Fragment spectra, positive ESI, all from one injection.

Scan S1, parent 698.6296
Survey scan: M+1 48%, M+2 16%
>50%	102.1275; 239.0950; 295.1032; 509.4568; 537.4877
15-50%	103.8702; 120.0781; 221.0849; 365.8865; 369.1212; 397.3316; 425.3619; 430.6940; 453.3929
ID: The ion is C42H84NO6+. Likely class: Glycerolipids. RT = 11.5 min Collision energy 23.
Peak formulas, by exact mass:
- m/z 397.3316 C24H45O4+
- m/z 425.3619 C26H49O4+
- m/z 453.3929 C28H53O4+
- m/z 509.4568 C32H61O4+
- m/z 537.4877 C34H65O4+

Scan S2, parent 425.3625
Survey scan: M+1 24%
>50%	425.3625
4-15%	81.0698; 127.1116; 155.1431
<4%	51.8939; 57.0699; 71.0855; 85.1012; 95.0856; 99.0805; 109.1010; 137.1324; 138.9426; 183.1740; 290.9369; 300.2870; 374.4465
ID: The ion is C26H49O4+. May be an in-source fragment. RT = 11.5 min Collision energy 23.
Peak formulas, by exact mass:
- m/z 57.0699 C4H9+
- m/z 71.0855 C5H11+
- m/z 81.0698 C6H9+
- m/z 85.1012 C6H13+
- m/z 95.0856 C7H11+
- m/z 99.0805 C6H11O+
- m/z 109.1010 C8H13+
- m/z 127.1116 C8H15O+
- m/z 137.1324 C10H17+
- m/z 155.1431 C10H19O+
- m/z 183.1740 C12H23O+
- m/z 425.3625 C26H49O4+ precursor

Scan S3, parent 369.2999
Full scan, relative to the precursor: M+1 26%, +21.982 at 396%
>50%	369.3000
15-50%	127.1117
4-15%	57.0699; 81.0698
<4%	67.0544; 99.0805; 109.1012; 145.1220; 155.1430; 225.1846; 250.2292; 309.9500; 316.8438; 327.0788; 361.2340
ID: The ion is C22H41O4+. Likely class: Fatty Acyls. May be an in-source fragment. RT = 11.5 min Collision energy 23.
Peak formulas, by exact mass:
- m/z 57.0699 C4H9+
- m/z 81.0698 C6H9+
- m/z 99.0805 C6H11O+
- m/z 109.1012 C8H13+
- m/z 127.1117 C8H15O+
- m/z 145.1220 C8H17O2+
- m/z 155.1430 C10H19O+
- m/z 369.3000 C22H41O4+ precursor

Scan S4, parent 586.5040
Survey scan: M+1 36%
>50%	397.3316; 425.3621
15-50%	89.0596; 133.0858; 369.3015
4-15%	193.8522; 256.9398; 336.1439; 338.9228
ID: Best ion formula, uncertain: C34H68NO6+. RT = 11.5 min Collision energy 23.
Peak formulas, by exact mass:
- m/z 397.3316 C24H45O4+
- m/z 425.3621 C26H49O4+

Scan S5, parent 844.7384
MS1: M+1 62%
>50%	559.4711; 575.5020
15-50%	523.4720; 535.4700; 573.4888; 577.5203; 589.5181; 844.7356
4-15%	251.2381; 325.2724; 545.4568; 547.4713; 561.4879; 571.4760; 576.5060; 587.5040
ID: [M+NH4]+ of TG 50:4, C53H94O6 (rule-based lipid annotation). RT = 11.5 min Collision energy 23.
Peak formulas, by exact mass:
- m/z 523.4720 C33H63O4+
- m/z 545.4568 C35H61O4+
- m/z 547.4713 C35H63O4+
- m/z 559.4711 C36H63O4+
- m/z 561.4879 C36H65O4+
- m/z 573.4888 C37H65O4+
- m/z 575.5020 C37H67O4+
- m/z 577.5203 C37H69O4+
- m/z 587.5040 C38H67O4+
- m/z 589.5181 C38H69O4+
- m/z 844.7356 C53H98NO6+ precursor

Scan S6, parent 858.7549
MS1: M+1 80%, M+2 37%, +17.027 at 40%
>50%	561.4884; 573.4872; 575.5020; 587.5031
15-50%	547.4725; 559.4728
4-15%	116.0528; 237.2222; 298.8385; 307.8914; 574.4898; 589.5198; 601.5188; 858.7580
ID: triacylglycerol; TG 51:4; C54H96O6; [M+NH4]+. RT = 11.5 min Collision energy 23.
Peak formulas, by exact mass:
- m/z 237.2222 C16H29O+
- m/z 547.4725 C35H63O4+
- m/z 559.4728 C36H63O4+
- m/z 561.4884 C36H65O4+
- m/z 573.4872 C37H65O4+
- m/z 575.5020 C37H67O4+
- m/z 587.5031 C38H67O4+
- m/z 589.5198 C38H69O4+
- m/z 601.5188 C39H69O4+
- m/z 858.7580 C54H100NO6+ precursor

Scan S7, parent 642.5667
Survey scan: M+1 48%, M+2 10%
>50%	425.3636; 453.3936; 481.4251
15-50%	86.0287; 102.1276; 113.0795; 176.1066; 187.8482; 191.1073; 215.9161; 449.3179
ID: The ion is C38H76NO6+. Likely class: Glycerolipids. RT = 11.5 min Collision energy 23.
Peak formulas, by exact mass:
- m/z 176.1066 C11H14NO+
- m/z 191.1073 C12H15O2+
- m/z 425.3636 C26H49O4+
- m/z 453.3936 C28H53O4+
- m/z 481.4251 C30H57O4+

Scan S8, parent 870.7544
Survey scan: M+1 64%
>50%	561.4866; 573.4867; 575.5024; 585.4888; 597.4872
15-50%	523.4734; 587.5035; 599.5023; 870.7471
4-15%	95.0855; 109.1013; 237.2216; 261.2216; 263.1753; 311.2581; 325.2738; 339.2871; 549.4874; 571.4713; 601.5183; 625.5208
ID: [M+NH4]+ of TG 52:5, C55H96O6 (rule-based lipid annotation). Only the total of carbons and double bonds is known. RT = 11.5 min Collision energy 23.
Peak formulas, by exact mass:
- m/z 95.0855 C7H11+
- m/z 109.1013 C8H13+
- m/z 237.2216 C16H29O+
- m/z 261.2216 C18H29O+
- m/z 311.2581 C19H35O3+
- m/z 325.2738 C20H37O3+
- m/z 523.4734 C33H63O4+
- m/z 549.4874 C35H65O4+
- m/z 561.4866 C36H65O4+
- m/z 571.4713 C37H63O4+
- m/z 573.4867 C37H65O4+
- m/z 575.5024 C37H67O4+
- m/z 585.4888 C38H65O4+
- m/z 587.5035 C38H67O4+
- m/z 597.4872 C39H65O4+
- m/z 599.5023 C39H67O4+
- m/z 601.5183 C39H69O4+
- m/z 870.7471 C55H100NO6+ precursor

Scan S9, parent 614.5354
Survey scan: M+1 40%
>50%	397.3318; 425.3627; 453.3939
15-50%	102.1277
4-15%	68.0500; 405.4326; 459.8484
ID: The ion is C36H72NO6+. Likely class: Glycerolipids. RT = 11.6 min Collision energy 23.
Peak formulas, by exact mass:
- m/z 397.3318 C24H45O4+
- m/z 425.3627 C26H49O4+
- m/z 453.3939 C28H53O4+

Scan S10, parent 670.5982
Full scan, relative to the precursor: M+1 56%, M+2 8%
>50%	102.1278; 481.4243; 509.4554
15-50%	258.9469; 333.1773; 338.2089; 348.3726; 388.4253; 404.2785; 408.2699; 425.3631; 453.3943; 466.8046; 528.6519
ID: The ion is C40H80NO6+. Likely class: Glycerolipids. RT = 11.6 min Collision energy 23.
Peak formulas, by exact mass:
- m/z 425.3631 C26H49O4+
- m/z 453.3943 C28H53O4+
- m/z 481.4243 C30H57O4+
- m/z 509.4554 C32H61O4+

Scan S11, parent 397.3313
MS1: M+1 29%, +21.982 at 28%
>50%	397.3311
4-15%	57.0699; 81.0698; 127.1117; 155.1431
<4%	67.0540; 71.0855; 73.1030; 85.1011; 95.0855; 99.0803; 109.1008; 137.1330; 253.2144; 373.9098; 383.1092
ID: The ion is C24H45O4+. Likely class: Fatty Acyls. May be an in-source fragment. RT = 11.6 min Collision energy 23.
Peak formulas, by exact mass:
- m/z 57.0699 C4H9+
- m/z 67.0540 C5H7+
- m/z 71.0855 C5H11+
- m/z 81.0698 C6H9+
- m/z 85.1011 C6H13+
- m/z 95.0855 C7H11+
- m/z 99.0803 C6H11O+
- m/z 109.1008 C8H13+
- m/z 127.1117 C8H15O+
- m/z 137.1330 C10H17+
- m/z 155.1431 C10H19O+
- m/z 397.3311 C24H45O4+ precursor

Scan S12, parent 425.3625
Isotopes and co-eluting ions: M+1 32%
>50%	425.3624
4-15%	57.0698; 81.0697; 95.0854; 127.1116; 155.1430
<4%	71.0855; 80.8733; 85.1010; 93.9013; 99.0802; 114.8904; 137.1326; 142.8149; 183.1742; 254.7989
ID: The ion is C26H49O4+. May be an in-source fragment. RT = 11.6 min Collision energy 23.
Peak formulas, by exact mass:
- m/z 57.0698 C4H9+
- m/z 71.0855 C5H11+
- m/z 81.0697 C6H9+
- m/z 85.1010 C6H13+
- m/z 95.0854 C7H11+
- m/z 99.0802 C6H11O+
- m/z 127.1116 C8H15O+
- m/z 137.1326 C10H17+
- m/z 155.1430 C10H19O+
- m/z 183.1742 C12H23O+
- m/z 425.3624 C26H49O4+ precursor

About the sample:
Organism: Homo sapiens
Mass spectrometer: Thermo Orbitrap Exploris 240
Sample metadata: time: 72 hours post infection; material: cultured fibroblast cells; strain: HFF-hTERT fibroblasts; treatment: HCMV infection (TB40/E-GFP); chromatography: Reversed phase; Phenomenex Kinetex C18 (100 x 2.1mm,2.6um)
Data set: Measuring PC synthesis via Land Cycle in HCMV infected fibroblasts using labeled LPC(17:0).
